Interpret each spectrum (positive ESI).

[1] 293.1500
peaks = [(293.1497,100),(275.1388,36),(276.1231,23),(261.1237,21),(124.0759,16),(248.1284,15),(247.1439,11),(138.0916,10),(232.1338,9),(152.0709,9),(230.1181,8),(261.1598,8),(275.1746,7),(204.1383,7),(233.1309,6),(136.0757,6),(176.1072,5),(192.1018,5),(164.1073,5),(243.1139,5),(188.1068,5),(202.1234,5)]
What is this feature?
Fragment formulas: 276.1231 C15H18NO4+, 275.1388 C15H19N2O3+. Composition C15H21N2O4+; not identified further. Confidence 1.00. Retention time: 3.9 min.

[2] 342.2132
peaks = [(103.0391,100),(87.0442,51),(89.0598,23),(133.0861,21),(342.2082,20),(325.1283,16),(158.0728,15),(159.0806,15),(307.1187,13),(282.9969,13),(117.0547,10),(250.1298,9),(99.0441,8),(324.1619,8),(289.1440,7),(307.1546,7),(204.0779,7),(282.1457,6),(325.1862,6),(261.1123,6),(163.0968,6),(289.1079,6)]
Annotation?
Main product ions: 159.0806 C11H11O+, 117.0547 C5H9O3+, 103.0391 C4H7O3+, 99.0441 C5H7O2+, 89.0598 C4H9O2+, 87.0442 C4H7O2+. Ion C14H32NO8+, likely [M+NH4]+ of C14H28O8; structure open. Confidence 0.94. Retention time: 3.9 min.

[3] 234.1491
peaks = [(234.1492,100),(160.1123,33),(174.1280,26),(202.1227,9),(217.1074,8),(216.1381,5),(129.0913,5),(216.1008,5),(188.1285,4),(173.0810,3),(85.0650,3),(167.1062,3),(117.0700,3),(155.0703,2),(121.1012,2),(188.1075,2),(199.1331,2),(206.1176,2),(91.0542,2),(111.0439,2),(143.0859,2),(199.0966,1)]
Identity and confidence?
Fragments: 216.1381 C14H18NO+, 202.1227 C13H16NO+, 174.1280 C12H16N+, 160.1123 C11H14N+, 129.0913 C7H13O2+, 85.0650 C5H9O+. Composition C14H20NO2+; not identified further. Confidence 1.00. Retention time: 4.0 min.

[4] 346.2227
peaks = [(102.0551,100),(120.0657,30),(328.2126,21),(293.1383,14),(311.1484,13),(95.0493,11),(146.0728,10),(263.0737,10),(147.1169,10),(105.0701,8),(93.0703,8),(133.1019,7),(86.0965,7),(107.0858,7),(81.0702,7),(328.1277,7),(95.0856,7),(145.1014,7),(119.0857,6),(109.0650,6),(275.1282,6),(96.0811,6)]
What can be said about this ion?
Unassigned. Retention time: 4.0 min.

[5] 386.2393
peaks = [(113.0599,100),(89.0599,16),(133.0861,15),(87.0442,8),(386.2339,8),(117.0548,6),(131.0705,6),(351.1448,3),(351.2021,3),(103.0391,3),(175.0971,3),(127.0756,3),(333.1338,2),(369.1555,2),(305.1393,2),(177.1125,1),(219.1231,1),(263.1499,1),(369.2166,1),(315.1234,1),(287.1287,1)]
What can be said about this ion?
Ion C16H36NO9+, likely [M+NH4]+ of C16H32O9; structure open. Confidence 0.95. Retention time: 4.0 min.

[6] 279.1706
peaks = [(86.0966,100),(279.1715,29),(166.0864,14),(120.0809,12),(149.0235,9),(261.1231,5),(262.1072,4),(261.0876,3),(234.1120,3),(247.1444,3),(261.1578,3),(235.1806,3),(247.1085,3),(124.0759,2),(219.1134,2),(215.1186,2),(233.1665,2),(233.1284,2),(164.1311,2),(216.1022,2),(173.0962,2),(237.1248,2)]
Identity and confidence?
Fragments: 166.0864 C9H12NO2+, 149.0235 C8H5O3+, 120.0809 C8H10N+, 86.0966 C5H12N+. C15H22N2O3, [M+H]+: H-Leu-Phe-OH or an isomer (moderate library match). CC(C)CC(N)C(=O)NC(Cc1ccccc1)C(=O)O. Class: Carboxylic acids and derivatives. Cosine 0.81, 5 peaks. Retention time: 4.0 min.

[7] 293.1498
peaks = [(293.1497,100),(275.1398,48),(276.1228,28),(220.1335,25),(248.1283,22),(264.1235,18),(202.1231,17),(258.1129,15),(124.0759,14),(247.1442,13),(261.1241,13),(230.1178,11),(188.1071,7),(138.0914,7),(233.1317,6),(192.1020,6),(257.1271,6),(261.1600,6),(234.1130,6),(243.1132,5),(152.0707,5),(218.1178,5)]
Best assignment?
Assigned ions: 276.1228 C15H18NO4+, 275.1398 C15H19N2O3+, 220.1335 C13H18NO2+. Composition C15H21N2O4+; not identified further. Confidence 1.00. Retention time: 4.0 min.

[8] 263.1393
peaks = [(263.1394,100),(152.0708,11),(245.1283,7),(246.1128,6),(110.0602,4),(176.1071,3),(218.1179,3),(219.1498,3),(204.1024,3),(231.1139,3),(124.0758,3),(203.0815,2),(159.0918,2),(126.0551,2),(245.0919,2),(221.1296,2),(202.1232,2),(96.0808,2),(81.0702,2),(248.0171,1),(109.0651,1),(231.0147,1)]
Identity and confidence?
Fragment formulas: 246.1128 C14H16NO3+, 245.1283 C14H17N2O2+, 152.0708 C8H10NO2+, 110.0602 C6H8NO+. Composition C14H19N2O3+; not identified further. Confidence 0.99. Retention time: 4.0 min.

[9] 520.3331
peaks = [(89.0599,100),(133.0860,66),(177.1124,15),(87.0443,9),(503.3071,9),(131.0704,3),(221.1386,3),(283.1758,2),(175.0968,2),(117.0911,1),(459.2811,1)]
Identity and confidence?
Assigned ions: 177.1124 C8H17O4+, 89.0599 C4H9O2+, 87.0443 C4H7O2+. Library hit: undecaethylene glycol; C22H46O12; [M+NH4]+; OCCOCCOCCOCCOCCOCCOCCOCCOCCOCCOCCO. Isomers are not excluded. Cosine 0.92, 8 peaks. Retention time: 4.0 min.

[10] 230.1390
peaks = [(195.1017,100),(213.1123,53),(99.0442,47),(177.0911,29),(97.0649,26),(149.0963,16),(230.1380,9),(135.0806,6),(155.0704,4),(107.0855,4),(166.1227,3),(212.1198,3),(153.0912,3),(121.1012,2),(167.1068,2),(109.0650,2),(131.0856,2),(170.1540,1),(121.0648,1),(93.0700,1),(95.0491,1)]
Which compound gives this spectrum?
Main product ions: 213.1123 C11H17O4+, 195.1017 C11H15O3+. Composition C11H20NO4+; not identified further. Likely class: Lactones. Confidence 1.00. Retention time: 4.1 min.

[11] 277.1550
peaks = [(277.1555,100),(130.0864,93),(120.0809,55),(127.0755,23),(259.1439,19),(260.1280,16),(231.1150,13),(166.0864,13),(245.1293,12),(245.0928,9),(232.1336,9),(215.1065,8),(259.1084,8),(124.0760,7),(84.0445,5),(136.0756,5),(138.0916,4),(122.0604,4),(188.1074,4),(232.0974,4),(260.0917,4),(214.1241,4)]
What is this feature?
Fragments: 130.0864 C6H12NO2+, 127.0755 C7H11O2+, 120.0809 C8H10N+. Ion C15H21N2O3+, likely [M+H]+ of C15H20N2O3; structure open. Confidence 0.83. Retention time: 4.1 min.

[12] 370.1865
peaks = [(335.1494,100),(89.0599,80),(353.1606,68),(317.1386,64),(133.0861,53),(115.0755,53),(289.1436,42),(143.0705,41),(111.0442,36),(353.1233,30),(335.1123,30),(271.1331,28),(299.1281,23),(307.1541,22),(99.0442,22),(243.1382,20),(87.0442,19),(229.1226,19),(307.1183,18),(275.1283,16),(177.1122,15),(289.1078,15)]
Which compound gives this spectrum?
Main product ions: 335.1494 C18H23O6+, 89.0599 C4H9O2+. Composition C18H28NO7+; not identified further. Confidence 1.00. Retention time: 4.1 min.

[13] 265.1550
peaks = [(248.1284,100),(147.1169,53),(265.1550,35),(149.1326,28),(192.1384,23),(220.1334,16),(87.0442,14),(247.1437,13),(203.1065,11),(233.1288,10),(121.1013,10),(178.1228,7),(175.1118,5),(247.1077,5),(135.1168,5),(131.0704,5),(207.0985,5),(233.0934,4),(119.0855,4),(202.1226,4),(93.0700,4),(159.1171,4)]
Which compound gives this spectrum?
Main product ions: 248.1284 C14H18NO3+, 147.1169 C11H15+. Composition C14H21N2O3+; not identified further. Confidence 0.96. Retention time: 4.2 min.

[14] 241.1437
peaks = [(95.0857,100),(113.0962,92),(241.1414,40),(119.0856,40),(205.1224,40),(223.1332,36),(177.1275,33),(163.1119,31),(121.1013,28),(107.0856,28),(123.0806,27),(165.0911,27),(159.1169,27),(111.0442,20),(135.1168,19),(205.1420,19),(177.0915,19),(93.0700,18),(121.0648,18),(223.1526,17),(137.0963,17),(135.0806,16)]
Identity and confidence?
Assigned ions: 119.0856 C9H11+, 113.0962 C7H13O+, 95.0857 C7H11+. Ion C13H21O4+, likely [M+H]+ of C13H20O4; structure open. Confidence 0.84. Retention time: 4.2 min.

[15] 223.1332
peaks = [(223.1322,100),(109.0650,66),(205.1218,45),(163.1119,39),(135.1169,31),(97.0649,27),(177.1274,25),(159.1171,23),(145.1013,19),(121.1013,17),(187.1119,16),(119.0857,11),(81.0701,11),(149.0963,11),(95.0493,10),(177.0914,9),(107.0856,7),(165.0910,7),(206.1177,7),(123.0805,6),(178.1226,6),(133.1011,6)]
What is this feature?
Peaks explained: 205.1218 C13H17O2+, 163.1119 C11H15O+, 109.0650 C7H9O+. Composition C13H19O3+; not identified further. Confidence 1.00. Retention time: 4.2 min.

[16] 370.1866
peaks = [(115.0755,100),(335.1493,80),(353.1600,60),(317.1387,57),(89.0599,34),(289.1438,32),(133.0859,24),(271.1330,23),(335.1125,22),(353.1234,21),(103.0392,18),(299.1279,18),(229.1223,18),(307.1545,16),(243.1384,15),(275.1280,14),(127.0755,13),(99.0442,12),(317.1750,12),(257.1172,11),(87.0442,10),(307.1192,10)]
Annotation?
Fragments: 353.1600 C18H25O7+, 335.1493 C18H23O6+, 317.1387 C18H21O5+, 289.1438 C17H21O4+, 115.0755 C6H11O2+, 89.0599 C4H9O2+. Ion C18H28NO7+, likely [M+NH4]+ of C18H24O7; structure open. Confidence 0.98. Retention time: 4.2 min.

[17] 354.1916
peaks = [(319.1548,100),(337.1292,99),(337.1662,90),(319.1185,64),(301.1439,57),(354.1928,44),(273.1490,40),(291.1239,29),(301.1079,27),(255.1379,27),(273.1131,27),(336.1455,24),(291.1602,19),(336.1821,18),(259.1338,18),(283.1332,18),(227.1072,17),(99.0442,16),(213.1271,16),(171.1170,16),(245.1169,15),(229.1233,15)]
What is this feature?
Peaks explained: 319.1548 C18H23O5+, 301.1439 C18H21O4+. Ion C18H28NO6+, likely [M+NH4]+ of C18H24O6; structure open. Confidence 0.94. Retention time: 4.2 min.

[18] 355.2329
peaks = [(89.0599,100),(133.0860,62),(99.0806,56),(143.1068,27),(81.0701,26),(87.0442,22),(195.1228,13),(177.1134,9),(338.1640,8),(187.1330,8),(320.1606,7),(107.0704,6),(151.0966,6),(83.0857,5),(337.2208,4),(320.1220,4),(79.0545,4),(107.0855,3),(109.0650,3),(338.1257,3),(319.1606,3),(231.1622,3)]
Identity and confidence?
Assigned ions: 143.1068 C8H15O2+, 99.0806 C6H11O+, 89.0599 C4H9O2+. Ion C16H35O8+, likely [M+H]+ of C16H34O8; structure open. Likely class: Organooxygen compounds. Confidence 0.97. Retention time: 4.3 min.
Possible structures for C16H34O8 [M+H]+ (probability): 0.15 CCC(CO)(COCCOCCO)COCCOCCOCCO (in silico); 0.85 not listed

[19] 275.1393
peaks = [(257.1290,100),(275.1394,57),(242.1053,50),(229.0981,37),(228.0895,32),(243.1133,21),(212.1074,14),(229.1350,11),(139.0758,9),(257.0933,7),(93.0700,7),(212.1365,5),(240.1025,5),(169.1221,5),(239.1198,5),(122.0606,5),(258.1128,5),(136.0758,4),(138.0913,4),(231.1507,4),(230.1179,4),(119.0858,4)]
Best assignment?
Assigned ions: 257.1290 C15H17N2O2+, 243.1133 C14H15N2O2+, 229.0981 C13H13N2O2+. Composition C15H19N2O3+; not identified further. Confidence 1.00. Retention time: 4.3 min.

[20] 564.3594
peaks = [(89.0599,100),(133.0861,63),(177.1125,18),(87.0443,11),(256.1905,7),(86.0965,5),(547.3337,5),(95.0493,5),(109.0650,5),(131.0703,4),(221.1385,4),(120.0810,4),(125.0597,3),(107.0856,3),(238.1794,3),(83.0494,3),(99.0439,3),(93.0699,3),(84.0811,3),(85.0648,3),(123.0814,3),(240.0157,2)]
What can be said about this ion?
Composition C24H54NO13+; not identified further. Likely class: Organooxygen compounds. Confidence 1.00. Retention time: 4.3 min.

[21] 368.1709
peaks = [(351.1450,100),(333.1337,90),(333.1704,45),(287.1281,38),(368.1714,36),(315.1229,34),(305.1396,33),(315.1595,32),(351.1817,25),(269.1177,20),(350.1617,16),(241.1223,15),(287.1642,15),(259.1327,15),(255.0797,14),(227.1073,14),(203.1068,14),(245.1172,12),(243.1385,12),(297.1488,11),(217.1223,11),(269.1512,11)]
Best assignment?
Fragments: 351.1450 C18H23O7+, 333.1337 C18H21O6+, 315.1229 C18H19O5+, 287.1281 C17H19O4+. Ion C18H26NO7+, likely [M+NH4]+ of C18H22O7; structure open. Confidence 0.97. Retention time: 4.3 min.

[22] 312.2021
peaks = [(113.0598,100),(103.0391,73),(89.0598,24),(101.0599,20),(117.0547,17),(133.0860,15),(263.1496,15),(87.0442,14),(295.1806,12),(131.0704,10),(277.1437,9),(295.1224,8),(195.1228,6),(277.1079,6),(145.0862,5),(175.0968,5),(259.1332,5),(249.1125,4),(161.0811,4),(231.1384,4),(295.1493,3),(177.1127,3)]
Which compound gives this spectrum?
Fragments: 113.0598 C6H9O2+, 103.0391 C4H7O3+, 101.0599 C5H9O2+, 89.0598 C4H9O2+. Ion C13H30NO7+, likely [M+NH4]+ of C13H26O7; structure open. Confidence 0.94. Retention time: 4.3 min.

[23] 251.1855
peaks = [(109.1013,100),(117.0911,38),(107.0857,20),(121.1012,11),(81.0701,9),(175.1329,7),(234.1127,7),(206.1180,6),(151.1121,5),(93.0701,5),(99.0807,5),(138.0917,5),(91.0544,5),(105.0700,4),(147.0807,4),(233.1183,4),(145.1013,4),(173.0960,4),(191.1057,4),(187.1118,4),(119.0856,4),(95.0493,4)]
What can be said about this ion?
Peaks explained: 117.0911 C6H13O2+, 109.1013 C8H13+, 107.0857 C8H11+. Ion C12H27O5+, likely [M+H]+ of C12H26O5; structure open. Confidence 0.98. Retention time: 4.4 min.

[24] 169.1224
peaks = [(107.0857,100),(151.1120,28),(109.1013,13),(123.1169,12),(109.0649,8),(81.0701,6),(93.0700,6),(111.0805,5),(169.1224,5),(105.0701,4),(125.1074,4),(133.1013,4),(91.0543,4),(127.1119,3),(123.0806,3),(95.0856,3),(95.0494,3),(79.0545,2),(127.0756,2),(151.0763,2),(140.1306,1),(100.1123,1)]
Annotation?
Peaks explained: 151.1120 C10H15O+, 107.0857 C8H11+. Ion C10H17O2+, likely [M+H]+ of C10H16O2; structure open. Confidence 0.94. Retention time: 4.4 min.

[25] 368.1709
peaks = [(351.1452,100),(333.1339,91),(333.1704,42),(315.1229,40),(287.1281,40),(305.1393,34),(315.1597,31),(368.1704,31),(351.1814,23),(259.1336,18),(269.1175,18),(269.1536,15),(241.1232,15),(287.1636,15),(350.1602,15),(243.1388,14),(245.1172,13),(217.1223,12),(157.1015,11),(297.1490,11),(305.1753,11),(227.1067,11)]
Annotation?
Assigned ions: 351.1452 C18H23O7+, 333.1339 C18H21O6+, 315.1229 C18H19O5+, 305.1393 C17H21O5+, 287.1281 C17H19O4+, 259.1336 C16H19O3+. Ion C18H26NO7+, likely [M+NH4]+ of C18H22O7; structure open. Confidence 0.98. Retention time: 4.4 min.

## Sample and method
Source given for the study: Ocean Environmental Samples
Acquired on: Q Exactive
Run details: method: Q Exactive
Study: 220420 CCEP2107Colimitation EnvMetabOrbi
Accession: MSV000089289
